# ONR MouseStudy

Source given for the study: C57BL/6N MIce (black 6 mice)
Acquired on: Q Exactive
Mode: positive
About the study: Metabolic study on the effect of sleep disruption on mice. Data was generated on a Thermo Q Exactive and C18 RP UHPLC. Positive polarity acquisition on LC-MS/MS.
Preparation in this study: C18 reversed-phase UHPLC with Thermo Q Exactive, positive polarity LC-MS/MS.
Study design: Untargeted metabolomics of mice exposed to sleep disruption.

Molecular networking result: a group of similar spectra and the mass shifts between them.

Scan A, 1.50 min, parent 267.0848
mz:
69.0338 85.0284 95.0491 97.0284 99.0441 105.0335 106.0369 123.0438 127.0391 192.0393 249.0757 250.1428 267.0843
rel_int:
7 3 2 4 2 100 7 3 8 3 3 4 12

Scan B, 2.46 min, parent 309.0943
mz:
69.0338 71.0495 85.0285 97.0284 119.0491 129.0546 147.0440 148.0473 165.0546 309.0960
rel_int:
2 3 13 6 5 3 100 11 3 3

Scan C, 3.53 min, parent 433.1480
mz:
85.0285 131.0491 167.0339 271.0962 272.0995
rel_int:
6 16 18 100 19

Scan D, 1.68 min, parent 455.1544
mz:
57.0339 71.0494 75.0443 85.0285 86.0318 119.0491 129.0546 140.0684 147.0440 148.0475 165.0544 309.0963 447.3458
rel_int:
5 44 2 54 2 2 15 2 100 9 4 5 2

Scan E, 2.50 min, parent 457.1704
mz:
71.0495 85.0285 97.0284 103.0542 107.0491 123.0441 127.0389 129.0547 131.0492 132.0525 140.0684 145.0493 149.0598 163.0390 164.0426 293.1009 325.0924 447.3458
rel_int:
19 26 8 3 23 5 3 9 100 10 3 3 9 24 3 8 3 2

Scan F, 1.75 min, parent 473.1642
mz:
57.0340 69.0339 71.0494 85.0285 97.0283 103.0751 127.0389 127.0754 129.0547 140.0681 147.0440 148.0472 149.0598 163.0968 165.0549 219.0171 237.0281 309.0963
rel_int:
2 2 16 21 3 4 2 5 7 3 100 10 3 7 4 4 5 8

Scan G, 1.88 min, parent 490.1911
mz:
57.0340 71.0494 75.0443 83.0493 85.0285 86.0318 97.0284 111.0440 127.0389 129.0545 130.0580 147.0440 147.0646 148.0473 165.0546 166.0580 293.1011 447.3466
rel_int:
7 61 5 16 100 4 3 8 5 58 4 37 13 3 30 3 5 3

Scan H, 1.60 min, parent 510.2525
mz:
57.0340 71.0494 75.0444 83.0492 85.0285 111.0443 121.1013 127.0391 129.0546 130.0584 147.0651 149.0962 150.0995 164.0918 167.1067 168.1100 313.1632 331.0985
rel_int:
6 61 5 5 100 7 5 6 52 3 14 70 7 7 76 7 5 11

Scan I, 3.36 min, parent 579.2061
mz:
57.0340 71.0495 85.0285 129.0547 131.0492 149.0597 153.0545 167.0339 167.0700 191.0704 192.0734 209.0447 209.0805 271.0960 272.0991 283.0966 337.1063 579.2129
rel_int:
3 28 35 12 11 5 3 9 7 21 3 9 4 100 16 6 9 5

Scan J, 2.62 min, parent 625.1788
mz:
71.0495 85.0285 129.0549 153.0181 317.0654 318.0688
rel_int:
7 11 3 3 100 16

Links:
J = D +C7H6O5 (170.0243)
F = D +H2O (18.0097)
G = D +H5NO (35.0367)
I = D +C7H8O2 (124.0517)
F = B +C6H12O5 (164.0699)
F = E +O (15.9938)
H = G +CH8 (20.0614)
B = A +C2H2O (42.0095)
C = B +C7H8O2 (124.0537)

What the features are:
J: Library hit: isorhamnetin-3-O-rutinoside; C28H32O16; [M+H]+; c1(OC)cc(-c2oc3cc(O)cc(O)c3c(=O)c2OC2OC(COC3OC(C)C(O)C(O)C3O)C(O)C(O)C2O)ccc1O. A positional isomer or stereoisomer could give the same spectrum.
D: Composition C21H27O11+; not identified further.
F: Level 3: related to the [M+H]+ ion of 1,5-anhydro-2-O-(6-O-benzoyl-alpha-L-galactopyranosyl)-D-glucitol, O=C(OCC1OC(OC2COC(CO)C(O)C2O)C(O)C(O)C1O)c1ccccc1, with +C2H2O (+42.0106 Da). Likely C21H28O12, observed as [M+H]+. The link is tentative.
G: Assigned ions: 129.0545 C6H9O3+, 85.0285 C4H5O2+, 71.0494 C4H7O+. Likely formula C21H28O12 ([M+NH4]+, ion C21H32NO12+).
I: Likely formula C28H34O13 ([M+H]+, ion C28H35O13+).
B: Fragment formulas: 147.0440 C9H7O2+, 119.0491 C8H7O+, 97.0284 C5H5O2+, 85.0285 C4H5O2+. Composition C15H17O7+; not identified further.
E: Likely formula C21H28O11 ([M+H]+, ion C21H29O11+).
H: Likely formula C22H36O12 ([M+NH4]+, ion C22H40NO12+).
A: Composition C13H15O6+; not identified further. Class: Benzene and substituted derivatives.
C: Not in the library, but it fragments like 2-phenyl-7-[(2S,3R,4S,5S,6R)-3,4,5-trihydroxy-6-(hydroxymethyl)oxan-2-yl]oxy-2,3-dihydrochromen-4-one (O=C1CC(c2ccccc2)Oc2cc(OC3OC(CO)C(O)C(O)C3O)ccc21) offset by +30.0106 = +CH2O. That gives C22H24O9 ([M+H]+). Treat the relationship as a lead only.
